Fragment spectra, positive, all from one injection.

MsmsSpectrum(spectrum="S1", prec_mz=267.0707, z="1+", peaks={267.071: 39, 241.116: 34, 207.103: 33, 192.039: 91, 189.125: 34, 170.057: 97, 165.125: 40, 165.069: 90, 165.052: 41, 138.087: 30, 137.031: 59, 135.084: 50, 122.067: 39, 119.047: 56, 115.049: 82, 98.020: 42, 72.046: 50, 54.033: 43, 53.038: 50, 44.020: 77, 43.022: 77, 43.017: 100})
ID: Ion C13H12N2NaO3+, likely [M+Na]+ of C13H12N2O3; structure open. Another ion of the same compound would help confirm this. tR 508 s. CE 20.
Assigned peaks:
  m/z 43.017 C2H3O+
  m/z 53.038 C4H5+
  m/z 72.046 C3H6NO+
  m/z 98.020 C2H5NNaO2+
  m/z 137.031 C4H6N2NaO2+
  m/z 170.057 C9H9NNaO+ (C4H3NO2 lost)
  m/z 192.039 C11H7NNaO+ (C2H5NO2 lost)
  m/z 267.071 C13H12N2NaO3+ precursor

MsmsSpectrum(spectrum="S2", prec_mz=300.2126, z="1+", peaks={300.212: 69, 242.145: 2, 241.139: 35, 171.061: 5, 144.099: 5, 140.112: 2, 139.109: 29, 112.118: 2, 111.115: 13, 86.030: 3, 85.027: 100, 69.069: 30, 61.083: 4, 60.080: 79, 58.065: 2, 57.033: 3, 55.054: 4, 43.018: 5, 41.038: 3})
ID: Ion formula C16H30NO4+; adduct and structure open. tR 501 s. CE 20.
Assigned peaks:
  m/z 43.018 C2H3O+
  m/z 55.054 C4H7+
  m/z 60.080 C3H10N+
  m/z 69.069 C5H9+
  m/z 85.027 C4H5O2+
  m/z 111.115 C8H15+
  m/z 139.109 C9H15O+
  m/z 300.212 C16H30NO4+ precursor

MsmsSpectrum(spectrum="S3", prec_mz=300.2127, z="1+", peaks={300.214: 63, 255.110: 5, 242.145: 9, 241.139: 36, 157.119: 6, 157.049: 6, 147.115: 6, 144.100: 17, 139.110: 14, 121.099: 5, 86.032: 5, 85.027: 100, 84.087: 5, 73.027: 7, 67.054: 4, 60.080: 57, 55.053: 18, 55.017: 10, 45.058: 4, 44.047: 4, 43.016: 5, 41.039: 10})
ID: Ion formula C16H30NO4+; adduct and structure open. Class: Fatty Acyls. tR 515 s. CE 20.
Assigned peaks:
  m/z 41.039 C3H5+
  m/z 43.016 C2H3O+
  m/z 55.017 C3H3O+
  m/z 55.053 C4H7+
  m/z 60.080 C3H10N+
  m/z 67.054 C5H7+
  m/z 73.027 C3H5O2+
  m/z 85.027 C4H5O2+
  m/z 121.099 C9H13+
  m/z 139.110 C9H15O+
  m/z 144.100 C7H14NO2+
  m/z 147.115 C11H15+
  m/z 157.049 C7H9O4+
  m/z 300.214 C16H30NO4+ precursor

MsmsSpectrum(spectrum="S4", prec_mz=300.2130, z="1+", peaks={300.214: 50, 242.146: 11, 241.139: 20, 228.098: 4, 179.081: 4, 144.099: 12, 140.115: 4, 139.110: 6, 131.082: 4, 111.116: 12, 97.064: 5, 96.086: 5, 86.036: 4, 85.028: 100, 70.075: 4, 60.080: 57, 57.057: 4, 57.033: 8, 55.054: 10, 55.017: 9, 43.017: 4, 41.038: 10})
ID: Ion formula C16H30NO4+; adduct and structure open. Class: Fatty Acyls. tR 514 s. CE 20.
Assigned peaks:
  m/z 41.038 C3H5+
  m/z 55.017 C3H3O+
  m/z 55.054 C4H7+
  m/z 57.033 C3H5O+
  m/z 60.080 C3H10N+
  m/z 85.028 C4H5O2+
  m/z 97.064 C6H9O+
  m/z 111.116 C8H15+
  m/z 139.110 C9H15O+
  m/z 241.139 C13H21O4+ (C3H9N lost)
  m/z 300.214 C16H30NO4+ precursor

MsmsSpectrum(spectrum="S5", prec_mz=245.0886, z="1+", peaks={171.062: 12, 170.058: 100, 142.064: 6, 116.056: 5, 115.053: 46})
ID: Ion C13H13N2O3+, likely [M+H]+ of C13H12N2O3; structure open. Class: Carboxylic acids and derivatives. tR 509 s. CE 20.
Assigned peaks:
  m/z 115.053 C9H7+
  m/z 142.064 C10H8N+
  m/z 170.058 C11H8NO+ (C2H5NO2 lost)
Structure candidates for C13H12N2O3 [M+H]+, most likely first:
  30% Indolyl-3-acryloylglycine, O=C(O)CNC(=O)C=Cc1c[nH]c2ccccc12
  18% 2-[3-(1H-indol-2-yl)prop-2-enoylamino]acetic acid, O=C(O)CNC(=O)C=Cc1cc2ccccc2[nH]1
  52% not listed

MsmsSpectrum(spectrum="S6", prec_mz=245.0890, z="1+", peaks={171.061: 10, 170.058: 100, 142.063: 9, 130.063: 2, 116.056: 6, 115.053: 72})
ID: Ion C13H13N2O3+, likely [M+H]+ of C13H12N2O3; structure open. Class: Carboxylic acids and derivatives. tR 507 s. CE 20.
Assigned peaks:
  m/z 115.053 C9H7+
  m/z 142.063 C10H8N+
  m/z 170.058 C11H8NO+ (C2H5NO2 lost)
Structure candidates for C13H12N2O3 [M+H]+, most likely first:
  30% Indolyl-3-acryloylglycine, O=C(O)CNC(=O)C=Cc1c[nH]c2ccccc12
  18% 2-[3-(1H-indol-2-yl)prop-2-enoylamino]acetic acid, O=C(O)CNC(=O)C=Cc1cc2ccccc2[nH]1
  52% not listed

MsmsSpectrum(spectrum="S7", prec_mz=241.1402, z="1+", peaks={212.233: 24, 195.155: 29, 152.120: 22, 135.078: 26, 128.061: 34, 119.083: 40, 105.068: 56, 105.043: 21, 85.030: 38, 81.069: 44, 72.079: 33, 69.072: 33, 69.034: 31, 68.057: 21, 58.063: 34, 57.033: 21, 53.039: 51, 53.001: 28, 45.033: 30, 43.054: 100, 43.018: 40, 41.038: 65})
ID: Ion formula C13H21O4+; adduct and structure open. Possibly formed in the source. tR 501 s. CE 20.
Assigned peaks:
  m/z 41.038 C3H5+
  m/z 43.018 C2H3O+
  m/z 43.054 C3H7+
  m/z 45.033 C2H5O+
  m/z 53.001 C3HO+
  m/z 53.039 C4H5+
  m/z 57.033 C3H5O+
  m/z 69.034 C4H5O+
  m/z 81.069 C6H9+
  m/z 105.068 C8H9+
  m/z 119.083 C9H11+
  m/z 135.078 C9H11O+

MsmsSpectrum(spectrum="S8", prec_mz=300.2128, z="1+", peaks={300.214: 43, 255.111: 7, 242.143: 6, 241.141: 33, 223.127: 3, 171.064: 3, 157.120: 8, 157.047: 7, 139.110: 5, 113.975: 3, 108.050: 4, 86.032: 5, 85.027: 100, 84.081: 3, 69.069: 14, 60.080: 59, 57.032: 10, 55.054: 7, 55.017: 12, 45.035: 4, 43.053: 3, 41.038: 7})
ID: Ion formula C16H30NO4+; adduct and structure open. tR 514 s. CE 20.
Assigned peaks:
  m/z 41.038 C3H5+
  m/z 55.017 C3H3O+
  m/z 55.054 C4H7+
  m/z 57.032 C3H5O+
  m/z 60.080 C3H10N+
  m/z 69.069 C5H9+
  m/z 85.027 C4H5O2+
  m/z 139.110 C9H15O+
  m/z 157.047 C7H9O4+
  m/z 157.120 C9H17O2+
  m/z 241.141 C13H21O4+ (C3H9N lost)
  m/z 300.214 C16H30NO4+ precursor

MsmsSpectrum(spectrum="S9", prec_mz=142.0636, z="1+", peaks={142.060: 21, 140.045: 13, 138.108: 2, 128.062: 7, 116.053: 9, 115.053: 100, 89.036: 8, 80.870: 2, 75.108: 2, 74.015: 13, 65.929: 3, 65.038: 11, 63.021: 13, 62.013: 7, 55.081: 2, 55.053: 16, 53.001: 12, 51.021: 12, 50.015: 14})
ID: Best ion formula, uncertain: C10H8N+. tR 514 s. CE 20.
Assigned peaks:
  m/z 51.021 C4H3+ (C6H5N lost)
  m/z 63.021 C5H3+ (C5H5N lost)
  m/z 65.038 C5H5+ (C5H3N lost)
  m/z 89.036 C7H5+ (C3H3N lost)
  m/z 115.053 C9H7+ (HCN lost)

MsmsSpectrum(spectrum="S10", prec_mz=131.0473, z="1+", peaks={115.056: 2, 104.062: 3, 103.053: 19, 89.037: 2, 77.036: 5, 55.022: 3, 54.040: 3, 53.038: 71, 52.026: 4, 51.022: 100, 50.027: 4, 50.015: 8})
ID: Ion formula C9H7O+; adduct and structure open. Possibly formed in the source. tR 515 s. CE 20.
Assigned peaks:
  m/z 51.022 C4H3+ (C5H4O lost)
  m/z 103.053 C8H7+ (CO lost)

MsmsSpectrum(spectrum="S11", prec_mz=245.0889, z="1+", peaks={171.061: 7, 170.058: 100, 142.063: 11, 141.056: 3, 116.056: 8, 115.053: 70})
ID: Ion C13H13N2O3+, likely [M+H]+ of C13H12N2O3; structure open. Class: Carboxylic acids and derivatives. tR 508 s. CE 20.
Assigned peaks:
  m/z 115.053 C9H7+
  m/z 142.063 C10H8N+
  m/z 170.058 C11H8NO+ (C2H5NO2 lost)
Structure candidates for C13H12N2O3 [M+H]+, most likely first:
  30% Indolyl-3-acryloylglycine, O=C(O)CNC(=O)C=Cc1c[nH]c2ccccc12
  18% 2-[3-(1H-indol-2-yl)prop-2-enoylamino]acetic acid, O=C(O)CNC(=O)C=Cc1cc2ccccc2[nH]1
  52% not listed

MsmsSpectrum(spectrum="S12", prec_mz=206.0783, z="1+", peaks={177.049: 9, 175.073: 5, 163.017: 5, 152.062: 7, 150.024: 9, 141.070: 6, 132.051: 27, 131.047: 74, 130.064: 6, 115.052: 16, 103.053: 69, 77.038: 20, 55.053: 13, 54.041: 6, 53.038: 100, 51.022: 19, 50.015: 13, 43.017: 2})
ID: Ion formula C11H12NO3+; adduct and structure open. tR 514 s. CE 20.
Assigned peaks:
  m/z 51.022 C4H3+
  m/z 53.038 C4H5+
  m/z 55.053 C4H7+
  m/z 77.038 C6H5+
  m/z 103.053 C8H7+
  m/z 115.052 C9H7+ (C2H5NO3 lost)
  m/z 130.064 C9H8N+ (C2H4O3 lost)
  m/z 131.047 C9H7O+ (C2H5NO2 lost)

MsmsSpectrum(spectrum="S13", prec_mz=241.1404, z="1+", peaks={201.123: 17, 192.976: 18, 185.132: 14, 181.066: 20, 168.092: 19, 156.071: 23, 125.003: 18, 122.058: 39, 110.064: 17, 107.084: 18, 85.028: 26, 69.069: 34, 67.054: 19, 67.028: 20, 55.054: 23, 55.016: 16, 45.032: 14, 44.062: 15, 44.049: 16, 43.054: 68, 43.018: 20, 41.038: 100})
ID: Ion formula C13H21O4+; adduct and structure open. Possibly formed in the source. tR 501 s. CE 20.
Assigned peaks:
  m/z 41.038 C3H5+
  m/z 43.018 C2H3O+
  m/z 43.054 C3H7+
  m/z 45.032 C2H5O+
  m/z 55.016 C3H3O+
  m/z 55.054 C4H7+
  m/z 67.054 C5H7+
  m/z 69.069 C5H9+
  m/z 85.028 C4H5O2+
  m/z 107.084 C8H11+

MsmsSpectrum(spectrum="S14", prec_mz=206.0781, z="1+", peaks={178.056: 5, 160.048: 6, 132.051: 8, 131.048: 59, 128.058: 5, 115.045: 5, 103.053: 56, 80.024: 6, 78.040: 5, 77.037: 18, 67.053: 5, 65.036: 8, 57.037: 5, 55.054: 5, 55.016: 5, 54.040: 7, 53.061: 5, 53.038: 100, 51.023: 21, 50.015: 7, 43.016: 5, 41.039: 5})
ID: Ion formula C11H12NO3+; adduct and structure open. tR 515 s. CE 20.
Assigned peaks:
  m/z 41.039 C3H5+
  m/z 43.016 C2H3O+
  m/z 51.023 C4H3+
  m/z 53.038 C4H5+
  m/z 55.016 C3H3O+
  m/z 55.054 C4H7+
  m/z 67.053 C5H7+
  m/z 77.037 C6H5+
  m/z 103.053 C8H7+
  m/z 131.048 C9H7O+ (C2H5NO2 lost)

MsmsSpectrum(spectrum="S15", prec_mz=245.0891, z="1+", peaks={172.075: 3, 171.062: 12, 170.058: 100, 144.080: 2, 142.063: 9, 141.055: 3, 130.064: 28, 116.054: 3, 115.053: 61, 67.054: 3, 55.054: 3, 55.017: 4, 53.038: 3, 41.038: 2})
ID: Ion C13H13N2O3+, likely [M+H]+ of C13H12N2O3; structure open. tR 515 s. CE 20.
Assigned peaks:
  m/z 55.017 C3H3O+
  m/z 115.053 C9H7+
  m/z 130.064 C9H8N+
  m/z 170.058 C11H8NO+ (C2H5NO2 lost)
Structure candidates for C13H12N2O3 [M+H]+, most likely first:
  30% Indolyl-3-acryloylglycine, O=C(O)CNC(=O)C=Cc1c[nH]c2ccccc12
  18% 2-[3-(1H-indol-2-yl)prop-2-enoylamino]acetic acid, O=C(O)CNC(=O)C=Cc1cc2ccccc2[nH]1
  52% not listed

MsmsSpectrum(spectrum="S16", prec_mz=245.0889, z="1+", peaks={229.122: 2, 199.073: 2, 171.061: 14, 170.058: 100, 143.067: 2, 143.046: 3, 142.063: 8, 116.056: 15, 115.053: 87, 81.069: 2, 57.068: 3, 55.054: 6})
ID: Ion C13H13N2O3+, likely [M+H]+ of C13H12N2O3; structure open. Class: Carboxylic acids and derivatives. tR 507 s. CE 20.
Assigned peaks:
  m/z 55.054 C4H7+
  m/z 115.053 C9H7+
  m/z 142.063 C10H8N+
  m/z 170.058 C11H8NO+ (C2H5NO2 lost)
Structure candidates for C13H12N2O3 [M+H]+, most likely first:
  30% Indolyl-3-acryloylglycine, O=C(O)CNC(=O)C=Cc1c[nH]c2ccccc12
  18% 2-[3-(1H-indol-2-yl)prop-2-enoylamino]acetic acid, O=C(O)CNC(=O)C=Cc1cc2ccccc2[nH]1
  52% not listed

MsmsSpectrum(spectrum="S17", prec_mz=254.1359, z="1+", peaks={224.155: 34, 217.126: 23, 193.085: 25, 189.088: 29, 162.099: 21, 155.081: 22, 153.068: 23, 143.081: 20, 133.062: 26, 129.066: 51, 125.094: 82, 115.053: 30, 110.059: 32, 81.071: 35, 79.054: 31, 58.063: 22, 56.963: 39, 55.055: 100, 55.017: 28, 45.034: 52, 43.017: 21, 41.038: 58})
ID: Ion formula C13H20NO4+; adduct and structure open. Another ion of the same compound would help confirm this. tR 509 s. CE 20.
Assigned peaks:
  m/z 41.038 C3H5+
  m/z 43.017 C2H3O+
  m/z 45.034 C2H5O+
  m/z 55.017 C3H3O+
  m/z 55.055 C4H7+
  m/z 58.063 C3H8N+
  m/z 79.054 C6H7+
  m/z 81.071 C6H9+
  m/z 110.059 C6H8NO+
  m/z 115.053 C9H7+
  m/z 125.094 C8H13O+
  m/z 133.062 C9H9O+
  m/z 153.068 C12H9+
  m/z 193.085 C11H13O3+ (C2H7NO lost)

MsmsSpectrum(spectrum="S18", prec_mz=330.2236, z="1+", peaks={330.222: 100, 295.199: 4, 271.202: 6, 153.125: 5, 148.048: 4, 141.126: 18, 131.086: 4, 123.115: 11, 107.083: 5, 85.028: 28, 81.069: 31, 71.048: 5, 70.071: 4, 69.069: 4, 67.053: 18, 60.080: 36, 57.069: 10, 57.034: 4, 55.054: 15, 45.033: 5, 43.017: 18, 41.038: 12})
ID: Lipid: CAR 10:1;O (C17H31NO5, [M+H]+). Only the carbons, unsaturation and extra oxygens of the chain are known. tR 504 s. CE 20.
Assigned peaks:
  m/z 41.038 C3H5+
  m/z 43.017 C2H3O+
  m/z 45.033 C2H5O+
  m/z 55.054 C4H7+
  m/z 57.034 C3H5O+
  m/z 57.069 C4H9+
  m/z 60.080 C3H10N+
  m/z 67.053 C5H7+
  m/z 69.069 C5H9+
  m/z 71.048 C4H7O+
  m/z 81.069 C6H9+
  m/z 85.028 C4H5O2+
  m/z 107.083 C8H11+
  m/z 123.115 C9H15+
  m/z 131.086 C10H11+
  m/z 141.126 C9H17O+
  m/z 153.125 C10H17O+
  m/z 330.222 C17H32NO5+ precursor

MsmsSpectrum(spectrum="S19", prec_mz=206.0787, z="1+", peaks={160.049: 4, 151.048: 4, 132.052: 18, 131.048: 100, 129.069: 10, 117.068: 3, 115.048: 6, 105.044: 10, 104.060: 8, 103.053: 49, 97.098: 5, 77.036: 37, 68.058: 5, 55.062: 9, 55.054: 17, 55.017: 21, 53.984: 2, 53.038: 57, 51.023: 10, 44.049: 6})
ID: Ion formula C11H12NO3+; adduct and structure open. tR 515 s. CE 20.
Assigned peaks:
  m/z 44.049 C2H6N+
  m/z 51.023 C4H3+
  m/z 53.038 C4H5+
  m/z 55.017 C3H3O+
  m/z 55.054 C4H7+
  m/z 77.036 C6H5+
  m/z 103.053 C8H7+
  m/z 129.069 C10H9+ (CH3NO3 lost)
  m/z 131.048 C9H7O+ (C2H5NO2 lost)

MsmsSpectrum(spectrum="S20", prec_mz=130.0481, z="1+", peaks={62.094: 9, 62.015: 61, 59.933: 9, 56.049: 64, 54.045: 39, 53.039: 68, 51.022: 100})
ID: Ion formula C5H8NO3+; adduct and structure open. Possibly formed in the source. tR 510 s. CE 20.
Assigned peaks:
  m/z 51.022 C4H3+ (CH5NO3 lost)
  m/z 53.039 C4H5+ (CH3NO3 lost)
  m/z 56.049 C3H6N+ (C2H2O3 lost)

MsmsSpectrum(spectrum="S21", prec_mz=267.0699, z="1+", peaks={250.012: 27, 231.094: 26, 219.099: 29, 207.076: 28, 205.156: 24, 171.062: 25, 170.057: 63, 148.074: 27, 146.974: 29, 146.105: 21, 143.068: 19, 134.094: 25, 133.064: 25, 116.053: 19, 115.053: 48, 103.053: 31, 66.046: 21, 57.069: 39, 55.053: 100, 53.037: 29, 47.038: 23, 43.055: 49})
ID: Ion C13H12N2NaO3+, likely [M+Na]+ of C13H12N2O3; structure open. Another ion of the same compound would help confirm this. tR 512 s. CE 20.
Assigned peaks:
  m/z 43.055 C3H7+
  m/z 55.053 C4H7+
  m/z 170.057 C9H9NNaO+ (C4H3NO2 lost)

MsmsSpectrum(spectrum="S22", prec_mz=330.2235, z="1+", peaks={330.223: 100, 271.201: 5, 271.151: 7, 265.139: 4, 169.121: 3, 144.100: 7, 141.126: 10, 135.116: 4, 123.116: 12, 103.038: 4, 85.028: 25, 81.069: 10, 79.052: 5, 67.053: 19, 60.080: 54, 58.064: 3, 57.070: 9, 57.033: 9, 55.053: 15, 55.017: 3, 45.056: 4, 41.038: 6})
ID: acylcarnitine; CAR 10:1;O; C17H31NO5; [M+H]+. The places of the oxygens and of any double bond are not determined. tR 507 s. CE 20.
Assigned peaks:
  m/z 41.038 C3H5+
  m/z 55.017 C3H3O+
  m/z 55.053 C4H7+
  m/z 57.033 C3H5O+
  m/z 57.070 C4H9+
  m/z 58.064 C3H8N+
  m/z 60.080 C3H10N+
  m/z 67.053 C5H7+
  m/z 79.052 C6H7+
  m/z 81.069 C6H9+
  m/z 85.028 C4H5O2+
  m/z 103.038 C4H7O3+
  m/z 123.116 C9H15+
  m/z 135.116 C10H15+
  m/z 141.126 C9H17O+
  m/z 144.100 C7H14NO2+
  m/z 169.121 C10H17O2+
  m/z 271.151 C14H23O5+ (C3H9N lost)
  m/z 330.223 C17H32NO5+ precursor

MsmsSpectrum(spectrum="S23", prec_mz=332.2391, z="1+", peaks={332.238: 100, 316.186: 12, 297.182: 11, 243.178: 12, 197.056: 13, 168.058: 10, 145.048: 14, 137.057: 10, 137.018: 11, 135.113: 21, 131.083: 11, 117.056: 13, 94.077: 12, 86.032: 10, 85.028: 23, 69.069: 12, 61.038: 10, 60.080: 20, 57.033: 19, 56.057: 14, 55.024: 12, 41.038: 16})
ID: acylcarnitine; CAR 10:0;O; C17H33NO5; [M+H]+. tR 516 s. CE 20.
Assigned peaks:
  m/z 41.038 C3H5+
  m/z 57.033 C3H5O+
  m/z 60.080 C3H10N+
  m/z 69.069 C5H9+
  m/z 85.028 C4H5O2+
  m/z 137.057 C8H9O2+
  m/z 145.048 C6H9O4+
  m/z 332.238 C17H34NO5+ precursor

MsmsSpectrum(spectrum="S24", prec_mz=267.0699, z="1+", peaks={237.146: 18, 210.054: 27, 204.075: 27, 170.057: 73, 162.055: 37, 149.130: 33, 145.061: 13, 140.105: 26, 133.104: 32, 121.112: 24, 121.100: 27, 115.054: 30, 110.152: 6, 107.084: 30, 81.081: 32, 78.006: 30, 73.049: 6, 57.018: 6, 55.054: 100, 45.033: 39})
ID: Ion C13H12N2NaO3+, likely [M+Na]+ of C13H12N2O3; structure open. Class: Carboxylic acids and derivatives. Another ion of the same compound would help confirm this. tR 509 s. CE 20.
Assigned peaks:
  m/z 45.033 C2H5O+
  m/z 55.054 C4H7+
  m/z 115.054 C9H7+
  m/z 162.055 C9H8NO2+
  m/z 210.054 C13H8NO2+ (H4NNaO lost)

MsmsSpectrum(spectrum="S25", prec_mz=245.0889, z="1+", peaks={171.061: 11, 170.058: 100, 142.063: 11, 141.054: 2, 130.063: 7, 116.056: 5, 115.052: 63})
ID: Ion C13H13N2O3+, likely [M+H]+ of C13H12N2O3; structure open. Class: Carboxylic acids and derivatives. tR 514 s. CE 20.
Assigned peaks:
  m/z 115.052 C9H7+
  m/z 130.063 C9H8N+
  m/z 142.063 C10H8N+
  m/z 170.058 C11H8NO+ (C2H5NO2 lost)
Structure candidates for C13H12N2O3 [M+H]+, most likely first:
  30% Indolyl-3-acryloylglycine, O=C(O)CNC(=O)C=Cc1c[nH]c2ccccc12
  18% 2-[3-(1H-indol-2-yl)prop-2-enoylamino]acetic acid, O=C(O)CNC(=O)C=Cc1cc2ccccc2[nH]1
  52% not listed

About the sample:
Organism: Homo sapiens
Instrument: Bruker TIMS tof MS
Sample metadata: extract: FASP filtrate; material: urine; sample source: Urine; factor: Metabolite peak Area; chromatography: Reversed phase; Bruker Intensity Solo 1.8 C18-2 (2.1 × 100 mm 1.8 μm 90 Å)
Title: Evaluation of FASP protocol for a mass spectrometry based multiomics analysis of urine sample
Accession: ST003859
